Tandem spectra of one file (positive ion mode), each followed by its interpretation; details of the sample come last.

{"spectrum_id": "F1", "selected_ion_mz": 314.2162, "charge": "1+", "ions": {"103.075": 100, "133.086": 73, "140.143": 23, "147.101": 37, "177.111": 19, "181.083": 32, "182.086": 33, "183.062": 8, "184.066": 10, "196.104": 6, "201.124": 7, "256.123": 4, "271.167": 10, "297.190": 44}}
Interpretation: Composition C13H32NO7+; not identified further. Retention time: 3.9 min.
Fragment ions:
297.190 = C13H29O7+ (loss of NH3)
147.101 = C7H15O3+
133.086 = C6H13O3+
103.075 = C5H11O2+

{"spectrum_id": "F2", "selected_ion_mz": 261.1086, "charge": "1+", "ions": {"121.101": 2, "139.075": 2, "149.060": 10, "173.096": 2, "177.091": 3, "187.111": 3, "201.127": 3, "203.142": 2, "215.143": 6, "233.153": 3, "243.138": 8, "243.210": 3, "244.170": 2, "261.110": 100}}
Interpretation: Composition C13H18NaO4+; not identified further. Another ion of the same compound would help confirm this. Retention time: 6.2 min.
Fragment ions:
261.110 = precursor
187.111 = C13H15O+ (loss of H3NaO3)
177.091 = C11H13O2+ (loss of C2H5NaO2)
173.096 = C12H13O+ (loss of CH5NaO3)
149.060 = C9H9O2+
139.075 = C8H11O2+
121.101 = C9H13+

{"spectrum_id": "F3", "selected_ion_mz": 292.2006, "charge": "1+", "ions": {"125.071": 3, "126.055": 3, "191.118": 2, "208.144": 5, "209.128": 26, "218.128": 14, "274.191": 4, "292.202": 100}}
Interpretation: Likely formula C16H25N3O2 ([M+H]+, ion C16H26N3O2+). Class: Organonitrogen compounds. Retention time: 8.1 min.
Fragment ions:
292.202 = precursor
274.191 = C16H24N3O+ (loss of H2O)
218.128 = C12H16N3O+ (loss of C4H10O)
209.128 = C11H17N2O2+ (loss of C5H9N)
208.144 = C11H18N3O+ (loss of C5H8O)
191.118 = C11H15N2O+
126.055 = C6H8NO2+
125.071 = C6H9N2O+

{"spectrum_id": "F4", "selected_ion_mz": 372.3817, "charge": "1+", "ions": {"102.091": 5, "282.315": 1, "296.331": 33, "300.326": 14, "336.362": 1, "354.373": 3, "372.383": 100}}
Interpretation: Likely formula C23H49NO2 ([M+H]+, ion C23H50NO2+). Retention time: 29.0 min.
Fragment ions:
372.383 = precursor
354.373 = C23H48NO+ (loss of H2O)
300.326 = C19H42NO+ (loss of C4H8O)
296.331 = C20H42N+ (loss of C3H8O2)
102.091 = C5H12NO+

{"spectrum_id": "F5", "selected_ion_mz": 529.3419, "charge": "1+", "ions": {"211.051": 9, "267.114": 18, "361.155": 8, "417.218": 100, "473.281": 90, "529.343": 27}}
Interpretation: Ion C32H50O4P+; neutral C32H49O4P, RDBE 9; structure open. Retention time: 32.0 min.
Fragment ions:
529.343 = precursor
473.281 = C28H42O4P+ (loss of C4H8)
417.218 = C24H34O4P+
361.155 = C20H26O4P+
267.114 = C14H20O3P+
211.051 = C10H12O3P+

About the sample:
Organism: Homo sapiens
MS platform: LTQ Orbitrap Velos
Time: 18 hours
Material: Calu-3 2B4 cells
Method: lipidomics, positive mode
Treatment: mock infection
Dataset: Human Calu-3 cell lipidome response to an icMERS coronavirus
